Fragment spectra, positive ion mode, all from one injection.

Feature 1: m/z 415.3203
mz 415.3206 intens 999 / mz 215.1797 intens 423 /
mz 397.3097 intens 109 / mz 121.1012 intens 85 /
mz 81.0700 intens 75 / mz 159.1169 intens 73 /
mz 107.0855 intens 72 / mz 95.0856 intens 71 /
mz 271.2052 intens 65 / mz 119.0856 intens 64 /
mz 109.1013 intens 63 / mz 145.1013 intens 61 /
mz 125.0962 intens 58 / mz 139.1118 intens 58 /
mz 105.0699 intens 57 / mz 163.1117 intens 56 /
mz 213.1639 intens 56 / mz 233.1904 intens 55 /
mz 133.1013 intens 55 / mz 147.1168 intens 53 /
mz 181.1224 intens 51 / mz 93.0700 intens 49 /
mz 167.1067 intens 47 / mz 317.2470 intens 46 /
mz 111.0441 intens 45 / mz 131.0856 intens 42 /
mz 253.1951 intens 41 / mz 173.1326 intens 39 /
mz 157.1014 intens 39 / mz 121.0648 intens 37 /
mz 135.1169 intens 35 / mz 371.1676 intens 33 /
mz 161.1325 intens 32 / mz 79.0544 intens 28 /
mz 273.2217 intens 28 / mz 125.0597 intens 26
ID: Ion formula C27H43O3+; adduct and structure open. (p = 1.00). RT 557 s.
Peaks: 79.0544 C6H7+; 81.0700 C6H9+; 93.0700 C7H9+; 95.0856 C7H11+; 105.0699 C8H9+; 107.0855 C8H11+; 109.1013 C8H13+; 111.0441 C6H7O2+; 119.0856 C9H11+; 121.0648 C8H9O+; 121.1012 C9H13+; 125.0597 C7H9O2+; 125.0962 C8H13O+; 131.0856 C10H11+; 133.1013 C10H13+; 135.1169 C10H15+; 139.1118 C9H15O+; 145.1013 C11H13+; 147.1168 C11H15+; 157.1014 C12H13+; 159.1169 C12H15+; 161.1325 C12H17+; 163.1117 C11H15O+; 167.1067 C10H15O2+; 173.1326 C13H17+; 181.1224 C11H17O2+; 213.1639 C16H21+; 215.1797 C16H23+; 233.1904 C16H25O+ loss of C11H18O2; 253.1951 C19H25+ loss of C8H18O3; 271.2052 C19H27O+ loss of C8H16O2; 273.2217 C19H29O+ loss of C8H14O2; 317.2470 C21H33O2+ loss of C6H10O; 397.3097 C27H41O2+ loss of H2O; 415.3206 precursor

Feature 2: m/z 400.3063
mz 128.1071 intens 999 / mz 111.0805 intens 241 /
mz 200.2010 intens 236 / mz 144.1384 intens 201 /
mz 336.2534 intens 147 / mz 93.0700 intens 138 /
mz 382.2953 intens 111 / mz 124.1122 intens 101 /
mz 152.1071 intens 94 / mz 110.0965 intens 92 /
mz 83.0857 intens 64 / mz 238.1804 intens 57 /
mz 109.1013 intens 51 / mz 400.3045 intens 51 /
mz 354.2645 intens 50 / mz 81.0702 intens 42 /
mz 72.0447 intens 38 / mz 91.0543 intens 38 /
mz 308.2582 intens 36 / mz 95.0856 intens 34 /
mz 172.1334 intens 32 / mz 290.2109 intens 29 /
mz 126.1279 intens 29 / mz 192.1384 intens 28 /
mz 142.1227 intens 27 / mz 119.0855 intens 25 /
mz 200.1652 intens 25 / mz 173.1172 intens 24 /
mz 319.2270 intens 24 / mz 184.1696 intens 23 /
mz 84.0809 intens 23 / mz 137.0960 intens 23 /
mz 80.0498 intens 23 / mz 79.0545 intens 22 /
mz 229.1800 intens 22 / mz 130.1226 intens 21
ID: Best ion formula, uncertain: C22H42NO5+. (p = 0.50). RT 558 s.
Peaks: 81.0702 C6H9+; 83.0857 C6H11+; 93.0700 C7H9+; 109.1013 C8H13+; 110.0965 C7H12N+; 111.0805 C7H11O+; 124.1122 C8H14N+; 128.1071 C7H14NO+; 144.1384 C8H18NO+; 152.1071 C9H14NO+; 200.2010 C12H26NO+; 238.1804 C14H24NO2+ loss of C8H18O3; 336.2534 C20H34NO3+ loss of C2H8O2; 354.2645 C20H36NO4+ loss of C2H6O; 382.2953 C22H40NO4+ loss of H2O; 400.3045 precursor

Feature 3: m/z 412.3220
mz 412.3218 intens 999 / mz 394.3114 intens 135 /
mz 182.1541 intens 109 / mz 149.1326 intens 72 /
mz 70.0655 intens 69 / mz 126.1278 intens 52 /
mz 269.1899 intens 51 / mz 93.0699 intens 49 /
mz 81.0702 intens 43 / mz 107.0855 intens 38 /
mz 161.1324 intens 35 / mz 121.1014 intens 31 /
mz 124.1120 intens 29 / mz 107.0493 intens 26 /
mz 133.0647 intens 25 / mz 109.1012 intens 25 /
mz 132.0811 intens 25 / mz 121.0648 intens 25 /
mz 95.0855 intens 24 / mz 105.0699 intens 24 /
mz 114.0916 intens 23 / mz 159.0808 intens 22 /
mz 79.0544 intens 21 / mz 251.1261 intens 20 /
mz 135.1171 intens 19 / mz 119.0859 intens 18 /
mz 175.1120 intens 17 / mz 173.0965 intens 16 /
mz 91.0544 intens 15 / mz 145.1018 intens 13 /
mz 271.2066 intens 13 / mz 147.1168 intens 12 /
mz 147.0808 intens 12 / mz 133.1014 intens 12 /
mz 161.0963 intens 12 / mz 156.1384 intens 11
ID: Ion formula C27H42NO2+; adduct and structure open. (p = 0.93). RT 560 s.
Peaks: 70.0655 C4H8N+; 79.0544 C6H7+; 81.0702 C6H9+; 91.0544 C7H7+; 93.0699 C7H9+; 95.0855 C7H11+; 105.0699 C8H9+; 107.0493 C7H7O+; 107.0855 C8H11+; 109.1012 C8H13+; 114.0916 C6H12NO+; 119.0859 C9H11+; 121.0648 C8H9O+; 121.1014 C9H13+; 124.1120 C8H14N+; 126.1278 C8H16N+; 132.0811 C9H10N+; 133.0647 C9H9O+; 133.1014 C10H13+; 135.1171 C10H15+; 145.1018 C11H13+; 147.0808 C10H11O+; 147.1168 C11H15+; 149.1326 C11H17+; 156.1384 C9H18NO+; 159.0808 C11H11O+; 161.0963 C11H13O+; 161.1324 C12H17+; 173.0965 C12H13O+; 175.1120 C12H15O+; 182.1541 C11H20NO+; 269.1899 C19H25O+ loss of C8H17NO; 271.2066 C19H27O+ loss of C8H15NO; 394.3114 C27H40NO+ loss of H2O; 412.3218 precursor

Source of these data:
Organism or sample type: Solanum lycopersicum
Acquired on: Q Exactive
Study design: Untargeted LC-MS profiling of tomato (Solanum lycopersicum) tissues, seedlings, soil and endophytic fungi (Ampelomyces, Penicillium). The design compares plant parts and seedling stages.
Time: 1 days post planting
Material: Seedling
Method: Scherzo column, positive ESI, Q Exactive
Extract: methanol-water (1:1)
Project: Tomato Endophyte Positive Mode
